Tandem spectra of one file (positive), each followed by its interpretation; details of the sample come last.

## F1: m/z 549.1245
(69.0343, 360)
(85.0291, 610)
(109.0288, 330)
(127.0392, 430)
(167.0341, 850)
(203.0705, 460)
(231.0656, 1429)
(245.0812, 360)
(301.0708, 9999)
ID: C25H25O14+; most likely C25H24O14 as [M+H]+. No structure assigned. Confidence 0.97. Collision energy 27.5.
Annotated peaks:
- 301.0708 = C16H13O6+
- 231.0656 = C13H11O4+
- 203.0705 = C12H11O3+
- 167.0341 = C8H7O4+
- 127.0392 = C6H7O3+
- 85.0291 = C4H5O2+
Candidates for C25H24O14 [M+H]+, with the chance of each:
- COc1cc(O)c2c(=O)c(OC3OC(COC(=O)CC(=O)O)C(O)C(O)C3O)c(-c3ccc(O)cc3)oc2c1 (in silico) (0.12)
- none of these (0.88)

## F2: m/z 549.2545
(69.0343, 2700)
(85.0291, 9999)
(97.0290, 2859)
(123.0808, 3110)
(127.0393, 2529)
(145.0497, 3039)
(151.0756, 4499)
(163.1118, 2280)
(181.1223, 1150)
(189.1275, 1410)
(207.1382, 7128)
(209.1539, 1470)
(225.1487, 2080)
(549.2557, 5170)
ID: Composition C25H41O13+; not identified further. Confidence 1.00. Collision energy 27.5.
Annotated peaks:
- 549.2557 = C25H41O13+ precursor
- 225.1487 = C13H21O3+
- 209.1539 = C13H21O2+
- 207.1382 = C13H19O2+
- 189.1275 = C13H17O+
- 181.1223 = C11H17O2+
- 163.1118 = C11H15O+
- 151.0756 = C9H11O2+
- 145.0497 = C6H9O4+
- 127.0393 = C6H7O3+
- 123.0808 = C8H11O+
- 97.0290 = C5H5O2+
- 85.0291 = C4H5O2+
- 69.0343 = C4H5O+

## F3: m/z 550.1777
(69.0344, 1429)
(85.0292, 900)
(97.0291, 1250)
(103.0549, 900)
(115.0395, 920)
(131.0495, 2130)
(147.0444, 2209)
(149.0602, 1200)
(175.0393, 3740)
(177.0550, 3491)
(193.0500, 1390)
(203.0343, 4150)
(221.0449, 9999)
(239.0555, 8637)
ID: C22H32NO15+; most likely C22H28O15 as [M+NH4]+. No structure assigned. Confidence 0.99. Collision energy 27.5.
Annotated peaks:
- 239.0555 = C11H11O6+
- 221.0449 = C11H9O5+
- 203.0343 = C11H7O4+
- 193.0500 = C10H9O4+
- 177.0550 = C10H9O3+
- 175.0393 = C10H7O3+
- 149.0602 = C9H9O2+
- 147.0444 = C9H7O2+
- 131.0495 = C9H7O+
- 115.0395 = C5H7O3+
- 103.0549 = C8H7+
- 97.0291 = C5H5O2+
- 85.0292 = C4H5O2+
- 69.0344 = C4H5O+

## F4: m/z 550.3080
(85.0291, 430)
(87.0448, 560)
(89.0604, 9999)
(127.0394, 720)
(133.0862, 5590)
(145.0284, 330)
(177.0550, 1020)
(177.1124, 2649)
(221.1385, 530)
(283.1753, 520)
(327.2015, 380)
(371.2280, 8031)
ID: C22H48NO14+; most likely C22H44O14 as [M+NH4]+. No structure assigned. Class: Organooxygen compounds. Confidence 0.98. Collision energy 27.5.
Annotated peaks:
- 371.2280 = C16H35O9+
- 283.1753 = C12H27O7+
- 221.1385 = C10H21O5+
- 177.1124 = C8H17O4+
- 177.0550 = C10H9O3+
- 133.0862 = C6H13O3+
- 127.0394 = C6H7O3+
- 89.0604 = C4H9O2+
- 87.0448 = C4H7O2+
- 85.0291 = C4H5O2+
Candidates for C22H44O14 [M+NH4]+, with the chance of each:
- OCCOCCOCCOCCOCCOCCOCCOCCOC1OC(CO)C(O)C(O)C1O (in silico) (0.20)
- none of these (0.80)

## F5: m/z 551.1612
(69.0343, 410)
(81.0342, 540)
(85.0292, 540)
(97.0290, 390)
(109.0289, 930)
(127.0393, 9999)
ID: Composition C22H31O16+; not identified further. Confidence 0.96. Collision energy 27.5.
Annotated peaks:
- 127.0393 = C6H7O3+
- 109.0289 = C6H5O2+
- 85.0292 = C4H5O2+
- 81.0342 = C5H5O+
- 69.0343 = C4H5O+

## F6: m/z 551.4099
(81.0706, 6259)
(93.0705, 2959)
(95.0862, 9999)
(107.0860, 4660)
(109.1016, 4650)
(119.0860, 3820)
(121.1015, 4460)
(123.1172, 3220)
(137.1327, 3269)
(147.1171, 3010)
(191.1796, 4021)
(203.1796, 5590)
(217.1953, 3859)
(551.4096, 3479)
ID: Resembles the [M+H-H2O]+ spectrum of 3-O-acetyl-11-hydroxy-beta-boswellic acid (CC(=O)OC1CCC2(C)C(CCC3(C)C2C(O)C=C2C4C(C)C(C)CCC4(C)CCC23C)C1(C)C(=O)O, m/z 497.3625); the precursor differs by +C4H6. Ion formula C36H55O4+. The scaffold is a hypothesis. Collision energy 27.5.
Annotated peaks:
- 551.4096 = C36H55O4+ precursor
- 217.1953 = C16H25+
- 203.1796 = C15H23+
- 191.1796 = C14H23+
- 147.1171 = C11H15+
- 137.1327 = C10H17+
- 123.1172 = C9H15+
- 121.1015 = C9H13+
- 119.0860 = C9H11+
- 109.1016 = C8H13+
- 107.0860 = C8H11+
- 95.0862 = C7H11+
- 93.0705 = C7H9+
- 81.0706 = C6H9+

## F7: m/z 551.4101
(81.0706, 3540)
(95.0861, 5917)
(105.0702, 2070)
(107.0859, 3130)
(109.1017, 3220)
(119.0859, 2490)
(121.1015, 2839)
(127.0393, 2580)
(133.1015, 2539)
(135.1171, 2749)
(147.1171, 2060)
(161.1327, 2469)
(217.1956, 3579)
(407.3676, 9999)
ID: Composition C36H55O4+; not identified further. Confidence 0.93. Collision energy 27.5.
Annotated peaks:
- 407.3676 = C30H47+
- 217.1956 = C16H25+
- 161.1327 = C12H17+
- 147.1171 = C11H15+
- 135.1171 = C10H15+
- 133.1015 = C10H13+
- 127.0393 = C6H7O3+
- 121.1015 = C9H13+
- 119.0859 = C9H11+
- 109.1017 = C8H13+
- 107.0859 = C8H11+
- 105.0702 = C8H9+
- 95.0861 = C7H11+
- 81.0706 = C6H9+

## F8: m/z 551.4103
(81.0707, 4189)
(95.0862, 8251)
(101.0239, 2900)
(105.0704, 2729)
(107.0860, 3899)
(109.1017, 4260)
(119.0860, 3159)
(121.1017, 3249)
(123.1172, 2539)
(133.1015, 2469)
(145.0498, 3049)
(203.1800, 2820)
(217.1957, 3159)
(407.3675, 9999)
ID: Level 3: related to the [M+H-H2O]+ ion of 3-O-acetyl-11-hydroxy-beta-boswellic acid, CC(=O)OC1CCC2(C)C(CCC3(C)C2C(O)C=C2C4C(C)C(C)CCC4(C)CCC23C)C1(C)C(=O)O, with +C4H6 (+54.0470 Da). That gives C36H55O4+. The link is tentative. Collision energy 27.5.
Annotated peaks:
- 217.1957 = C16H25+
- 203.1800 = C15H23+
- 133.1015 = C10H13+
- 123.1172 = C9H15+
- 121.1017 = C9H13+
- 119.0860 = C9H11+
- 109.1017 = C8H13+
- 107.0860 = C8H11+
- 105.0704 = C8H9+
- 95.0862 = C7H11+
- 81.0707 = C6H9+

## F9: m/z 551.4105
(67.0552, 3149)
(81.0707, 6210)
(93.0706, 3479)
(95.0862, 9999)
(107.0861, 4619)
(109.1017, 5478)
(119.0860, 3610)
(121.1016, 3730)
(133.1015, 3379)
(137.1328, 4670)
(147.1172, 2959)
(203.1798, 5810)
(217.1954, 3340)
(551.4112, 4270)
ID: Composition C36H55O4+; not identified further. Confidence 0.93. Collision energy 27.5.
Annotated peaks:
- 551.4112 = C36H55O4+ precursor
- 217.1954 = C16H25+
- 203.1798 = C15H23+
- 147.1172 = C11H15+
- 137.1328 = C10H17+
- 133.1015 = C10H13+
- 121.1016 = C9H13+
- 119.0860 = C9H11+
- 109.1017 = C8H13+
- 107.0861 = C8H11+
- 95.0862 = C7H11+
- 93.0706 = C7H9+
- 81.0707 = C6H9+
- 67.0552 = C5H7+

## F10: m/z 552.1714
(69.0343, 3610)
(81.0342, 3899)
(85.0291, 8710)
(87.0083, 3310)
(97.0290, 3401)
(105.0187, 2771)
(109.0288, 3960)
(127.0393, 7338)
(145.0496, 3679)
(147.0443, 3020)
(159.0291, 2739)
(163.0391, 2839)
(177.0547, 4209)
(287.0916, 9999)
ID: C25H30NO13+; most likely C25H26O13 as [M+NH4]+. No structure assigned. Confidence 0.99. Collision energy 27.5.
Annotated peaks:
- 287.0916 = C16H15O5+
- 177.0547 = C10H9O3+
- 163.0391 = C9H7O3+
- 159.0291 = C6H7O5+
- 147.0443 = C9H7O2+
- 145.0496 = C6H9O4+
- 127.0393 = C6H7O3+
- 109.0288 = C6H5O2+
- 105.0187 = C3H5O4+
- 97.0290 = C5H5O2+
- 87.0083 = C3H3O3+
- 85.0291 = C4H5O2+
- 81.0342 = C5H5O+
- 69.0343 = C4H5O+
Candidates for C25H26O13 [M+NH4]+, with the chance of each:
- COc1ccc2c(c1)OC1c3c(O)cc(OC4OC(COC(=O)CC(=O)O)C(O)C(O)C4O)cc3OCC21 (0.11)
- COc1cc(C2Oc3cccc(O)c3C=C2OC2OC(COC(=O)CC(=O)O)C(O)C(O)C2O)ccc1O (0.07)
- COc1ccc2c(c1O)OC1c3ccc(OC4OC(COC(=O)CC(=O)O)C(O)C(O)C4O)cc3OCC21 (in silico) (0.05)
- none of these (0.77)

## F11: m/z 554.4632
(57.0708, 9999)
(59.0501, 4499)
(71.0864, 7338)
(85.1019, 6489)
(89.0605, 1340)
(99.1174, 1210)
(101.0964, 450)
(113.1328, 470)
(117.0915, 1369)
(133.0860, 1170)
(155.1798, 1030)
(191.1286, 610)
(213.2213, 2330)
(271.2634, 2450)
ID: C29H64NO8+; most likely C29H60O8 as [M+NH4]+. No structure assigned. Class: Organooxygen compounds. Confidence 0.96. Collision energy 27.5.
Annotated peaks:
- 271.2634 = C17H35O2+
- 213.2213 = C14H29O+
- 191.1286 = C9H19O4+
- 155.1798 = C11H23+
- 117.0915 = C6H13O2+
- 113.1328 = C8H17+
- 101.0964 = C6H13O+
- 99.1174 = C7H15+
- 85.1019 = C6H13+
- 71.0864 = C5H11+
- 59.0501 = C3H7O+
- 57.0708 = C4H9+
Candidates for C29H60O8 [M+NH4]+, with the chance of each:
- CCCCCCCCCCCCOCC(C)OCC(C)OCC(C)OCCOCCOCCOCCO (0.24)
- CCCCCCCCCCCCCOCC(C)OCC(C)OCCOCCOCCOCCOCCO (0.08)
- CCCCCCCCCCCCCCOCC(C)OCCOCCOCCOCCOCCOCCO (0.06)
- CCCCCCCCCCCCCCCOCCOCCOCCOCCOCCOCCOCCO (0.06)
- CCCCCCCCCCCOCC(C)OCC(C)OCC(C)OCC(C)OCCOCCOCCO (in silico) (0.04)
- none of these (0.52)

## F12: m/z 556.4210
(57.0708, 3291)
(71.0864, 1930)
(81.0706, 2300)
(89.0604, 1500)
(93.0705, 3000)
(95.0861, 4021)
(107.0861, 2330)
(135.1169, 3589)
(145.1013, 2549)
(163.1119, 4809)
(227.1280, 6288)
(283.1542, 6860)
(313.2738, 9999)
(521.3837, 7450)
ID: C31H58NO7+; most likely C31H54O7 as [M+NH4]+. No structure assigned. Confidence 0.97. Collision energy 27.5.
Annotated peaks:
- 521.3837 = C31H53O6+ (H2O + NH3 lost)
- 313.2738 = C19H37O3+
- 283.1542 = C15H23O5+
- 227.1280 = C12H19O4+
- 163.1119 = C11H15O+
- 145.1013 = C11H13+
- 135.1169 = C10H15+
- 107.0861 = C8H11+
- 95.0861 = C7H11+
- 93.0705 = C7H9+
- 81.0706 = C6H9+
- 71.0864 = C5H11+
- 57.0708 = C4H9+

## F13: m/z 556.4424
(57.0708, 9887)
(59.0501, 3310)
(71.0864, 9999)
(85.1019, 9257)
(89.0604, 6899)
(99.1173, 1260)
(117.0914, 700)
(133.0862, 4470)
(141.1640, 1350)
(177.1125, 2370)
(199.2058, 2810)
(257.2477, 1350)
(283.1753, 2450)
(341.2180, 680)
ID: C28H62NO9+; most likely C28H58O9 as [M+NH4]+. No structure assigned. Confidence 0.98. Collision energy 27.5.
Annotated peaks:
- 341.2180 = C15H33O8+
- 283.1753 = C12H27O7+
- 257.2477 = C16H33O2+
- 199.2058 = C13H27O+
- 177.1125 = C8H17O4+
- 141.1640 = C10H21+
- 133.0862 = C6H13O3+
- 117.0914 = C6H13O2+
- 99.1173 = C7H15+
- 89.0604 = C4H9O2+
- 85.1019 = C6H13+
- 71.0864 = C5H11+
- 59.0501 = C3H7O+
- 57.0708 = C4H9+
Candidates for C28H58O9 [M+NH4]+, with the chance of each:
- CCCCCCCCCCOCC(C)OCC(C)OCCOCCOCCOCCOCCOCCO (0.43)
- Octaethylene glycol monododecyl ether, CCCCCCCCCCCCOCCOCCOCCOCCOCCOCCOCCOCCO (0.05)
- none of these (0.52)

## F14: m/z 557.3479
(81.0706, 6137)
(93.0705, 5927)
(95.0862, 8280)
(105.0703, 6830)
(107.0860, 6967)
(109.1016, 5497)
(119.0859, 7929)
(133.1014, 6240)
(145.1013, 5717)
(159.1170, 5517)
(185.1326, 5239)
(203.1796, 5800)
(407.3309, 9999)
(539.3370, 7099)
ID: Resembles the [M+H-H2O]+ spectrum of Asiatic Acid (CC1CCC2(C(=O)O)CCC3(C)C(=CCC4C5(C)CC(O)C(O)C(C)(CO)C5CCC43C)C2C1C, m/z 471.3469); the precursor differs by +C3H2O3. That gives C33H49O7+. Suggests a malonyl group added. The formula is firmer than the structure. Collision energy 27.5.
Annotated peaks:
- 539.3370 = C33H47O6+ (H2O lost)
- 407.3309 = C29H43O+
- 203.1796 = C15H23+
- 159.1170 = C12H15+
- 145.1013 = C11H13+
- 133.1014 = C10H13+
- 119.0859 = C9H11+
- 109.1016 = C8H13+
- 107.0860 = C8H11+
- 105.0703 = C8H9+
- 95.0862 = C7H11+
- 93.0705 = C7H9+
- 81.0706 = C6H9+

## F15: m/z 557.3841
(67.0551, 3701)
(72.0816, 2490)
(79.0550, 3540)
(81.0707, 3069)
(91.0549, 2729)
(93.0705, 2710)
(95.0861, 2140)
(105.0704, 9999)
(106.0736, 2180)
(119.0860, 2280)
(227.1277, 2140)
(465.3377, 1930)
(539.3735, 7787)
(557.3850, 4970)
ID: Composition C34H53O6+; not identified further. Confidence 1.00. Collision energy 27.5.
Annotated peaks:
- 557.3850 = C34H53O6+ precursor
- 539.3735 = C34H51O5+ (H2O lost)
- 465.3377 = C31H45O3+ (C3H8O3 lost)
- 227.1277 = C12H19O4+
- 119.0860 = C9H11+
- 105.0704 = C8H9+
- 95.0861 = C7H11+
- 93.0705 = C7H9+
- 91.0549 = C7H7+
- 81.0707 = C6H9+
- 79.0550 = C6H7+
- 67.0551 = C5H7+

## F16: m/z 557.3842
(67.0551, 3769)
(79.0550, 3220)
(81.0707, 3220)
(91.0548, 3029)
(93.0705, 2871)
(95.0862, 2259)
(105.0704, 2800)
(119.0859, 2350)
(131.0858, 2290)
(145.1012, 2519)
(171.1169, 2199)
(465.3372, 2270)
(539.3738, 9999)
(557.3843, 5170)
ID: Composition C34H53O6+; not identified further. Confidence 1.00. Collision energy 27.5.
Annotated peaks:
- 557.3843 = C34H53O6+ precursor
- 539.3738 = C34H51O5+ (H2O lost)
- 465.3372 = C31H45O3+ (C3H8O3 lost)
- 171.1169 = C13H15+
- 145.1012 = C11H13+
- 131.0858 = C10H11+
- 119.0859 = C9H11+
- 105.0704 = C8H9+
- 95.0862 = C7H11+
- 93.0705 = C7H9+
- 91.0548 = C7H7+
- 81.0707 = C6H9+
- 79.0550 = C6H7+
- 67.0551 = C5H7+

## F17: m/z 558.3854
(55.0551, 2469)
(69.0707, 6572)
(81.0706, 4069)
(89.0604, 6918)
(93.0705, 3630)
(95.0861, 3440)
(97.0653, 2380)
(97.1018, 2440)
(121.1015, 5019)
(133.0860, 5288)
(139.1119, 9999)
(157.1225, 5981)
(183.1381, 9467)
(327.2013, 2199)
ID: C26H56NO11+; most likely C26H52O11 as [M+NH4]+. No structure assigned. Confidence 0.93. Collision energy 27.5.
Annotated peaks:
- 327.2013 = C14H31O8+
- 183.1381 = C11H19O2+
- 157.1225 = C9H17O2+
- 139.1119 = C9H15O+
- 133.0860 = C6H13O3+
- 121.1015 = C9H13+
- 97.1018 = C7H13+
- 97.0653 = C6H9O+
- 95.0861 = C7H11+
- 93.0705 = C7H9+
- 89.0604 = C4H9O2+
- 81.0706 = C6H9+
- 69.0707 = C5H9+
- 55.0551 = C4H7+
Candidates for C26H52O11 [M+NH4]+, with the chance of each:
- COC(=O)CCCCCCCCOCCOCCOCCOCCOCCOCCOCCOCCO (in silico) (0.14)
- none of these (0.86)

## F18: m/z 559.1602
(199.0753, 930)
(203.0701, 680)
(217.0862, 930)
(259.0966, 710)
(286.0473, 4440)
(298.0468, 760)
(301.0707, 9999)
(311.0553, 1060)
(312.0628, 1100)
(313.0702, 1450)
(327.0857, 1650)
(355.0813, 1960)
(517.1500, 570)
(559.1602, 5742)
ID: Best ion formula, uncertain: C31H27O10+. Confidence 0.57. Collision energy 27.5.
Annotated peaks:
- 559.1602 = C31H27O10+ precursor
- 517.1500 = C29H25O9+ (C2H2O lost)
- 355.0813 = C19H15O7+
- 327.0857 = C18H15O6+
- 313.0702 = C17H13O6+
- 312.0628 = C17H12O6+•
- 311.0553 = C17H11O6+
- 301.0707 = C16H13O6+
- 286.0473 = C15H10O6+•
- 259.0966 = C15H15O4+
- 217.0862 = C13H13O3+
- 203.0701 = C12H11O3+
- 199.0753 = C13H11O2+

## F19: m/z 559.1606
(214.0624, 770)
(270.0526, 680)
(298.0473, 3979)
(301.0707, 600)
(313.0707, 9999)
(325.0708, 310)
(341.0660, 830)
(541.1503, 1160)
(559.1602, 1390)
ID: Best ion formula, uncertain: C31H27O10+. Confidence 0.82. Collision energy 27.5.
Annotated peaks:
- 559.1602 = C31H27O10+ precursor
- 541.1503 = C31H25O9+ (H2O lost)
- 341.0660 = C18H13O7+
- 313.0707 = C17H13O6+
- 301.0707 = C16H13O6+
- 298.0473 = C16H10O6+•

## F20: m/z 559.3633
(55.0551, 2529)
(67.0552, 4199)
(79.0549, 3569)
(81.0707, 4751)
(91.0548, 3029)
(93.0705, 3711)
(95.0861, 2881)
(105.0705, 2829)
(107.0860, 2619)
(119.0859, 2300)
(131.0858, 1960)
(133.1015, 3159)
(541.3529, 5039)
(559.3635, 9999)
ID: Composition C33H51O7+; not identified further. Confidence 0.95. Collision energy 27.5.
Annotated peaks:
- 559.3635 = C33H51O7+ precursor
- 541.3529 = C33H49O6+ (H2O lost)
- 133.1015 = C10H13+
- 131.0858 = C10H11+
- 119.0859 = C9H11+
- 107.0860 = C8H11+
- 105.0705 = C8H9+
- 95.0861 = C7H11+
- 93.0705 = C7H9+
- 91.0548 = C7H7+
- 81.0707 = C6H9+
- 79.0549 = C6H7+
- 67.0552 = C5H7+
- 55.0551 = C4H7+
